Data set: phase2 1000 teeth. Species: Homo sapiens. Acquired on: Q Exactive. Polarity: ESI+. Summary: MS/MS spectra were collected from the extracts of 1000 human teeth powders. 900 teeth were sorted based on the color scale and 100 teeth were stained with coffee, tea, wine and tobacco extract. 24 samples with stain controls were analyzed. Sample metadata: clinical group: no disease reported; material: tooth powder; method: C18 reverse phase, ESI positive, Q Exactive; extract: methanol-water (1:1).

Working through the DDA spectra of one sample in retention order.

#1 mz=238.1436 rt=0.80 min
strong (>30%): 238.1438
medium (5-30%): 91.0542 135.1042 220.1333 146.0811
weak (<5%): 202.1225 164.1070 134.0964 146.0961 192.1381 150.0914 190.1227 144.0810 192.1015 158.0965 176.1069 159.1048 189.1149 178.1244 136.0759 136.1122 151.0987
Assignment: Likely formula C13H19NO3 ([M+H]+, ion C13H20NO3+).
Candidates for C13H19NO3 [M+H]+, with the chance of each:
- 1-benzyl-5-(hydroxymethyl)piperidine-3,4-diol, OCC1CN(Cc2ccccc2)CC(O)C1O 32%
- 1-benzyl-2-(hydroxymethyl)-5-methylpyrrolidine-3,4-diol, CC1C(O)C(O)C(CO)N1Cc1ccccc1 7%
- 1-benzyl-2-(hydroxymethyl)piperidine-3,4-diol, OCC1C(O)C(O)CCN1Cc1ccccc1 5%
- not listed 56%
Fragment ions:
- 238.1438 C13H20NO3+ (precursor)
- 220.1333 C13H18NO2+ (loss of H2O)
- 202.1225 C13H16NO+ (loss of 2 H2O)
- 192.1381 C12H18NO+ (loss of CH2O2)
- 192.1015 C11H14NO2+ (loss of C2H6O)
- 190.1227 C12H16NO+ (loss of CH4O2)
- 164.1070 C10H14NO+ (loss of C3H6O2)
- 158.0965 C11H12N+ (loss of C2H8O3)
- 150.0914 C9H12NO+ (loss of C4H8O2)
- 146.0961 C10H12N+ (loss of C3H8O3)
- 146.0811 C6H12NO3+ (loss of C7H8)
- 144.0810 C10H10N+ (loss of C3H10O3)
- 135.1042 C9H13N+•
- 134.0964 C9H12N+ (loss of C4H8O3)
- 91.0542 C7H7+ (loss of C6H13NO3)

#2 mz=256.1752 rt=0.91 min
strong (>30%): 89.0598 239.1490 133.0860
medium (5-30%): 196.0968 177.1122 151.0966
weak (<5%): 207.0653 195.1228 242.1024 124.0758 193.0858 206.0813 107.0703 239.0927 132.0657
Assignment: C10H22O6, seen as [M+NH4]+; assigned to pentaethylene glycol, OCCOCCOCCOCCOCCO.
Candidates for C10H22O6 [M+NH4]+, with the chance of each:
- pentaethylene glycol, OCCOCCOCCOCCOCCO 90%
- not listed 10%
Fragment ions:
- 239.1490 C10H23O6+ (loss of NH3)
- 195.1228 C8H19O5+ (piece *OCCOCCOCCOCCO)
- 177.1122 C8H17O4+ (piece *CCOCCOCCOCCO)
- 151.0966 C6H15O4+ (piece *OCCOCCOCCO)
- 133.0860 C6H13O3+ (piece *CCOCCOCCO)
- 89.0598 C4H9O2+ (piece *CCOCCO)

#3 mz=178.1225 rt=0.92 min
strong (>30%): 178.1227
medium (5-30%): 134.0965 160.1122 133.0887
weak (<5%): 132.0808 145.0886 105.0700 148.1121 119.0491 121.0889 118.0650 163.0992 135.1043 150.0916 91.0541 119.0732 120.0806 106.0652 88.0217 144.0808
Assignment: Ion formula C11H16NO+; adduct and structure open.
Fragment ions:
- 178.1227 C11H16NO+ (precursor)
- 160.1122 C11H14N+ (loss of H2O)
- 148.1121 C10H14N+ (loss of CH2O)
- 145.0886 C10H11N+•
- 134.0965 C9H12N+ (loss of C2H4O)
- 132.0808 C9H10N+ (loss of C2H6O)
- 119.0491 C8H7O+ (loss of C3H9N)
- 118.0650 C8H8N+ (loss of C3H8O)
- 105.0700 C8H9+ (loss of C3H7NO)

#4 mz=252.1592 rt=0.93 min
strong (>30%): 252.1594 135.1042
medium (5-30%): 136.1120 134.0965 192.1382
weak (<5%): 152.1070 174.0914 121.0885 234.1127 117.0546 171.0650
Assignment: Likely formula C14H21NO3 ([M+H]+, ion C14H22NO3+).
Fragment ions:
- 252.1594 C14H22NO3+ (precursor)
- 192.1382 C12H18NO+ (loss of C2H4O2)
- 136.1120 C9H14N+ (loss of C5H8O3)
- 135.1042 C9H13N+•
- 134.0965 C9H12N+ (loss of C5H10O3)

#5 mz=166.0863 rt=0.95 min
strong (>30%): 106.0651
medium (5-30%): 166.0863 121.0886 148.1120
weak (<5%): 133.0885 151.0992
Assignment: Likely formula C9H11NO2 ([M+H]+, ion C9H12NO2+).
Candidates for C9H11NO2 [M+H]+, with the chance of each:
- 3-(4-Aminophenyl)propionic acid, Nc1ccc(CCC(=O)O)cc1 28%
- not listed 72%
Fragment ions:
- 166.0863 C9H12NO2+ (precursor)
- 106.0651 C7H8N+ (loss of C2H4O2)

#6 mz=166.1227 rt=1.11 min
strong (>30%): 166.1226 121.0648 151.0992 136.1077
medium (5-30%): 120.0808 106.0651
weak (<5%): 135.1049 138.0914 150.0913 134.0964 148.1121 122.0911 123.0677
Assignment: Ion formula C10H16NO+; adduct and structure open.
Fragment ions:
- 166.1226 C10H16NO+ (precursor)
- 151.0992 C9H13NO+•
- 135.1049 C9H13N+•
- 121.0648 C8H9O+ (loss of C2H7N)
- 120.0808 C8H10N+ (loss of C2H6O)
- 106.0651 C7H8N+ (loss of C3H8O)

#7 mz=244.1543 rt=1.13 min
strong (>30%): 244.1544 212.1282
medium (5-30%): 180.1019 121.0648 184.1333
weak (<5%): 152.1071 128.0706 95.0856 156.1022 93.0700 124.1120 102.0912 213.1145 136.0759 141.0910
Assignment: Ion formula C12H22NO4+; adduct and structure open.
Fragment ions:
- 244.1544 C12H22NO4+ (precursor)
- 212.1282 C11H18NO3+ (loss of CH4O)
- 184.1333 C10H18NO2+ (loss of C2H4O2)
- 180.1019 C10H14NO2+ (loss of C2H8O2)
- 156.1022 C8H14NO2+ (loss of C4H8O2)
- 152.1071 C9H14NO+ (loss of C3H8O3)
- 128.0706 C6H10NO2+ (loss of C6H12O2)
- 121.0648 C8H9O+ (loss of C4H13NO3)
- 95.0856 C7H11+ (loss of C5H11NO4)

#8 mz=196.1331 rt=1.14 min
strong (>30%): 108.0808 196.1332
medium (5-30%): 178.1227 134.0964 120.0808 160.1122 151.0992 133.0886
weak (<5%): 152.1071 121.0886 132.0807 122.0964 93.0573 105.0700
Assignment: [M+H]+ of C11H17NO2. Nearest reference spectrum 2,2'-[(4-Methylphenyl)imino]diethanol, Cc1ccc(N(CCO)CCO)cc1; the fit is partial, so an isomer is as likely.
Fragment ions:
- 196.1332 C11H18NO2+ (precursor)
- 178.1227 C11H16NO+ (loss of H2O)
- 160.1122 C11H14N+ (loss of 2 H2O)
- 152.1071 C9H14NO+ (loss of C2H4O)
- 134.0964 C9H12N+ (loss of C2H6O2)
- 132.0807 C9H10N+ (loss of C2H8O2)
- 120.0808 C8H10N+ (loss of C3H8O2)
- 108.0808 C7H10N+ (loss of C4H8O2)
- 105.0700 C8H9+ (loss of C3H9NO2)

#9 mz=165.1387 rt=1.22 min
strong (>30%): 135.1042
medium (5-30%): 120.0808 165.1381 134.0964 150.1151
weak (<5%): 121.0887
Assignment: Ion formula C10H17N2+; adduct and structure open.
Fragment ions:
- 165.1381 C10H17N2+ (precursor)
- 135.1042 C9H13N+•
- 134.0964 C9H12N+ (loss of CH5N)
- 120.0808 C8H10N+ (loss of C2H7N)

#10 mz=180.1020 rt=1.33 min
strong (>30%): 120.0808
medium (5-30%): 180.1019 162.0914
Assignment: Likely formula C10H13NO2 ([M+H]+, ion C10H14NO2+).
Fragment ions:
- 180.1019 C10H14NO2+ (precursor)
- 162.0914 C10H12NO+ (loss of H2O)
- 120.0808 C8H10N+ (loss of C2H4O2)

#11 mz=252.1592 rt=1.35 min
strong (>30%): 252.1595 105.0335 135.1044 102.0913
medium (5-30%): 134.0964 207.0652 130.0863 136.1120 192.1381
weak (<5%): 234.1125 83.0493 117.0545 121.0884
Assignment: Likely formula C14H21NO3 ([M+H]+, ion C14H22NO3+).
Fragment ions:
- 252.1595 C14H22NO3+ (precursor)
- 192.1381 C12H18NO+ (loss of C2H4O2)
- 136.1120 C9H14N+ (loss of C5H8O3)
- 135.1044 C9H13N+•
- 134.0964 C9H12N+ (loss of C5H10O3)
- 130.0863 C6H12NO2+ (loss of C8H10O)
- 105.0335 C7H5O+ (loss of C7H17NO2)
- 102.0913 C5H12NO+ (loss of C9H10O2)

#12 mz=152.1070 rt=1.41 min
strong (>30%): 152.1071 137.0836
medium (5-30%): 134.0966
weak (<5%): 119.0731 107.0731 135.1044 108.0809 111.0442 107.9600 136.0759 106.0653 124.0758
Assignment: Ion formula C9H14NO+; adduct and structure open.
Fragment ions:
- 152.1071 C9H14NO+ (precursor)
- 137.0836 C8H11NO+•
- 134.0966 C9H12N+ (loss of H2O)

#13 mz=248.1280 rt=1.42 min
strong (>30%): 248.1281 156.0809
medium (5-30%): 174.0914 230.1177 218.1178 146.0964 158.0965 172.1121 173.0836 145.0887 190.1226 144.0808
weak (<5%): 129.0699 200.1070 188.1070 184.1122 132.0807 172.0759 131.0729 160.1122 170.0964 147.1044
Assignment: Likely formula C14H17NO3 ([M+H]+, ion C14H18NO3+).
Fragment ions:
- 248.1281 C14H18NO3+ (precursor)
- 230.1177 C14H16NO2+ (loss of H2O)
- 218.1178 C13H16NO2+ (loss of CH2O)
- 200.1070 C13H14NO+ (loss of CH4O2)
- 190.1226 C12H16NO+ (loss of C2H2O2)
- 188.1070 C12H14NO+ (loss of C2H4O2)
- 184.1122 C13H14N+ (loss of CH2O2 + H2O)
- 174.0914 C11H12NO+ (loss of C3H6O2)
- 173.0836 C11H11NO+•
- 172.1121 C12H14N+ (loss of C2H4O3)
- 172.0759 C11H10NO+ (loss of C3H8O2)
- 170.0964 C12H12N+ (loss of C2H6O3)
- 160.1122 C11H14N+ (loss of C3H4O3)
- 158.0965 C11H12N+ (loss of C3H6O3)
- 156.0809 C11H10N+ (loss of C3H8O3)
- 146.0964 C10H12N+ (loss of C4H6O3)
- 145.0887 C10H11N+•
- 144.0808 C10H10N+ (loss of C4H8O3)
- 132.0807 C9H10N+ (loss of C5H8O3)
- 129.0699 C10H9+ (loss of C4H9NO3)

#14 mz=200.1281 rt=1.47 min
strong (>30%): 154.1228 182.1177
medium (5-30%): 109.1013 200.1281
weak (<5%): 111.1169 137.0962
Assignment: Ion formula C10H18NO3+; adduct and structure open.
Fragment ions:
- 200.1281 C10H18NO3+ (precursor)
- 182.1177 C10H16NO2+ (loss of H2O)
- 154.1228 C9H16NO+ (loss of CH2O2)
- 109.1013 C8H13+ (loss of C2H5NO3)

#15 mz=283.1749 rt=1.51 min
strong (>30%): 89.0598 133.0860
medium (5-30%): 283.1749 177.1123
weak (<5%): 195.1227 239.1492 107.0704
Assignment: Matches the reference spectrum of Hexaethylene glycol. Formula C12H26O7, ion [M+H]+, structure OCCOCCOCCOCCOCCOCCO.
Fragment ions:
- 283.1749 C12H27O7+ (precursor)
- 239.1492 C10H23O6+ (loss of C2H4O)
- 195.1227 C8H19O5+ (piece *OCCOCCOCCOCCO)
- 177.1123 C8H17O4+ (piece *CCOCCOCCOCCO)
- 133.0860 C6H13O3+ (piece *CCOCCOCCO)
- 89.0598 C4H9O2+ (piece *CCOCCO)

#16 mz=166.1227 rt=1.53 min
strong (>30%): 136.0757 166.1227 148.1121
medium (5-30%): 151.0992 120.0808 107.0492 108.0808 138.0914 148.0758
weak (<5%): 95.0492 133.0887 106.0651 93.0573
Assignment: Ion formula C10H16NO+; adduct and structure open.
Fragment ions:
- 166.1227 C10H16NO+ (precursor)
- 151.0992 C9H13NO+•
- 148.1121 C10H14N+ (loss of H2O)
- 138.0914 C8H12NO+ (loss of C2H4)
- 136.0757 C8H10NO+ (loss of C2H6)
- 120.0808 C8H10N+ (loss of C2H6O)
- 108.0808 C7H10N+ (loss of C3H6O)
- 107.0492 C7H7O+ (loss of C3H9N)
- 95.0492 C6H7O+ (loss of C4H9N)

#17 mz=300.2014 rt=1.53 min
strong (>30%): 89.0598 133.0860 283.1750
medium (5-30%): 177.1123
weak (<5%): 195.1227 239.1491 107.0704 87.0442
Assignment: C12H26O7, seen as [M+NH4]+; assigned to Hexaethylene glycol, OCCOCCOCCOCCOCCOCCO.
Candidates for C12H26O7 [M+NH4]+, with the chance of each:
- Hexaethylene glycol, OCCOCCOCCOCCOCCOCCO 95%
- not listed 5%
Fragment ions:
- 283.1750 C12H27O7+ (loss of NH3)
- 133.0860 C6H13O3+ (piece *CCOCCOCCO)
- 89.0598 C4H9O2+ (piece *CCOCCO)

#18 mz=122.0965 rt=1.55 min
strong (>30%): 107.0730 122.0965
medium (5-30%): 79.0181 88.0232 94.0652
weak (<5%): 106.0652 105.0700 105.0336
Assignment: Likely formula C8H11N ([M+H]+, ion C8H12N+).
Candidates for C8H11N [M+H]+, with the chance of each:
- 2,4-Dimethylaniline, Cc1ccc(N)c(C)c1 13%
- 3,4-Dimethylaniline, Cc1ccc(N)cc1C 5%
- N,N-Dimethylaniline, CN(C)c1ccccc1 4%
- not listed 78%
Fragment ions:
- 122.0965 C8H12N+ (precursor)
- 107.0730 C7H9N+•
- 106.0652 C7H8N+ (loss of CH4)
- 94.0652 C6H8N+ (loss of C2H4)

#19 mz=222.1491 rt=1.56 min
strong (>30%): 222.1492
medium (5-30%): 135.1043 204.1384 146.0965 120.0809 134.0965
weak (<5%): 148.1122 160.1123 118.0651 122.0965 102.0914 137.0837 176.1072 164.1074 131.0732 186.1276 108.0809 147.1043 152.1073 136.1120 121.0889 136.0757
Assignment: Ion formula probably C13H20NO2+.
Fragment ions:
- 222.1492 C13H20NO2+ (precursor)
- 204.1384 C13H18NO+ (loss of H2O)
- 186.1276 C13H16N+ (loss of 2 H2O)
- 176.1072 C11H14NO+ (loss of C2H6O)
- 164.1074 C10H14NO+ (loss of C3H6O)
- 160.1123 C11H14N+ (loss of C2H6O2)
- 152.1073 C9H14NO+ (loss of C4H6O)
- 148.1122 C10H14N+ (loss of C3H6O2)
- 146.0965 C10H12N+ (loss of C3H8O2)
- 137.0837 C8H11NO+•
- 136.1120 C9H14N+ (loss of C4H6O2)
- 136.0757 C8H10NO+ (loss of C5H10O)
- 135.1043 C9H13N+•
- 134.0965 C9H12N+ (loss of C4H8O2)
- 131.0732 C9H9N+•
- 122.0965 C8H12N+ (loss of C5H8O2)
- 120.0809 C8H10N+ (loss of C5H10O2)
- 118.0651 C8H8N+ (loss of C5H12O2)
- 108.0809 C7H10N+ (loss of C6H10O2)
- 102.0914 C5H12NO+ (loss of C8H8O)

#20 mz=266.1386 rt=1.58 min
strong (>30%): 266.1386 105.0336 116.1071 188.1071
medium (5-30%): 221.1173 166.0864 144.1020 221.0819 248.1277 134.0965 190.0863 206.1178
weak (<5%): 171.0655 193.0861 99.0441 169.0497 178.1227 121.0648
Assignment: Ion formula C14H20NO4+; adduct and structure open.
Fragment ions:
- 266.1386 C14H20NO4+ (precursor)
- 248.1277 C14H18NO3+ (loss of H2O)
- 221.1173 C13H17O3+ (loss of CH3NO)
- 206.1178 C12H16NO2+ (loss of C2H4O2)
- 193.0861 C11H13O3+ (loss of C3H7NO)
- 190.0863 C11H12NO2+ (loss of C3H8O2)
- 188.1071 C12H14NO+ (loss of C2H6O3)
- 171.0655 C8H11O4+ (loss of C6H9N)
- 166.0864 C9H12NO2+ (loss of C5H8O2)
- 144.1020 C7H14NO2+ (loss of C7H6O2)
- 134.0965 C9H12N+ (loss of C5H8O4)
- 116.1071 C6H14NO+ (loss of C8H6O3)
- 105.0336 C7H5O+ (loss of C7H15NO3)

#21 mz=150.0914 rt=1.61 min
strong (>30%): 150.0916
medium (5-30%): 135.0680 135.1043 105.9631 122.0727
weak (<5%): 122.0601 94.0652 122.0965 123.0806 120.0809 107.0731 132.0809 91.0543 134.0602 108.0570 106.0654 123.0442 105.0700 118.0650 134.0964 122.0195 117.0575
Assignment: Ion formula C9H12NO+; adduct and structure open.
Candidates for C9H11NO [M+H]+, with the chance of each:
- C=Nc1c(C)cc(O)cc1C (in silico) 5%
- 3-ethyl-4-(methylideneamino)phenol, C=Nc1ccc(O)cc1CC 3%
- 3-ethyl-4-imino-5-methylcyclohexa-2,5-dien-1-one, CCC1=CC(=O)C=C(C)C1=N 3%
- not listed 89%
Fragment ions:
- 150.0916 C9H12NO+ (precursor)
- 135.0680 C8H9NO+•
- 134.0602 C8H8NO+ (loss of CH4)
- 132.0809 C9H10N+ (loss of H2O)
- 123.0806 C8H11O+ (loss of HCN)
- 122.0965 C8H12N+ (loss of CO)
- 122.0727 C8H10O+•
- 122.0601 C7H8NO+ (loss of C2H4)
- 120.0809 C8H10N+ (loss of CH2O)
- 118.0650 C8H8N+ (loss of CH4O)
- 107.0731 C7H9N+•
- 106.0654 C7H8N+ (loss of C2H4O)
- 105.0700 C8H9+ (loss of CH3NO)
- 94.0652 C6H8N+ (loss of C3H4O)
- 91.0543 C7H7+ (loss of C2H5NO)

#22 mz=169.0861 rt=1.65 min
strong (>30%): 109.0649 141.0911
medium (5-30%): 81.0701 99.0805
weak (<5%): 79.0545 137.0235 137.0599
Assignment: Ion formula C9H13O3+; adduct and structure open.
Fragment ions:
- 141.0911 C8H13O2+ (loss of CO)
- 109.0649 C7H9O+ (loss of C2H4O2)
- 99.0805 C6H11O+ (loss of C3H2O2)
- 81.0701 C6H9+ (loss of C3H4O3)

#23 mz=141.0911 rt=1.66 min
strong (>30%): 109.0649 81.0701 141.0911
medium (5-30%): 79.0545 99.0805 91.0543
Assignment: Ion formula C8H13O2+; adduct and structure open. Co-elutes with 22, which gives this ion as a fragment: possibly formed in the source.
Fragment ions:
- 141.0911 C8H13O2+ (precursor)
- 109.0649 C7H9O+ (loss of CH4O)
- 99.0805 C6H11O+ (loss of C2H2O)
- 91.0543 C7H7+ (loss of CH6O2)
- 81.0701 C6H9+ (loss of C2H4O2)
- 79.0545 C6H7+ (loss of C2H6O2)

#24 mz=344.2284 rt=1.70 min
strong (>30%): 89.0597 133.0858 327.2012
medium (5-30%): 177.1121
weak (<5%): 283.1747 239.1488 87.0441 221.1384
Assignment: C14H30O8, seen as [M+NH4]+; assigned to heptaethylene glycol, OCCOCCOCCOCCOCCOCCOCCO. Likely class: Organooxygen compounds.
Candidates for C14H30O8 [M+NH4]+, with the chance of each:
- heptaethylene glycol, OCCOCCOCCOCCOCCOCCOCCO 96%
- not listed 4%
Fragment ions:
- 327.2012 C14H31O8+ (loss of NH3)
- 177.1121 C8H17O4+ (piece *CCOCCOCCOCCO)
- 133.0858 C6H13O3+ (piece *CCOCCOCCO)
- 89.0597 C4H9O2+ (piece *CCOCCO)

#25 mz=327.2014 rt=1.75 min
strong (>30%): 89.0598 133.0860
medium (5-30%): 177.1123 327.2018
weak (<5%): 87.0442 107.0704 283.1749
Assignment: Ion formula C14H31O8+; adduct and structure open.
Fragment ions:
- 327.2018 C14H31O8+ (precursor)
- 177.1123 C8H17O4+ (loss of C6H14O4)
- 133.0860 C6H13O3+ (loss of C8H18O5)
- 89.0598 C4H9O2+
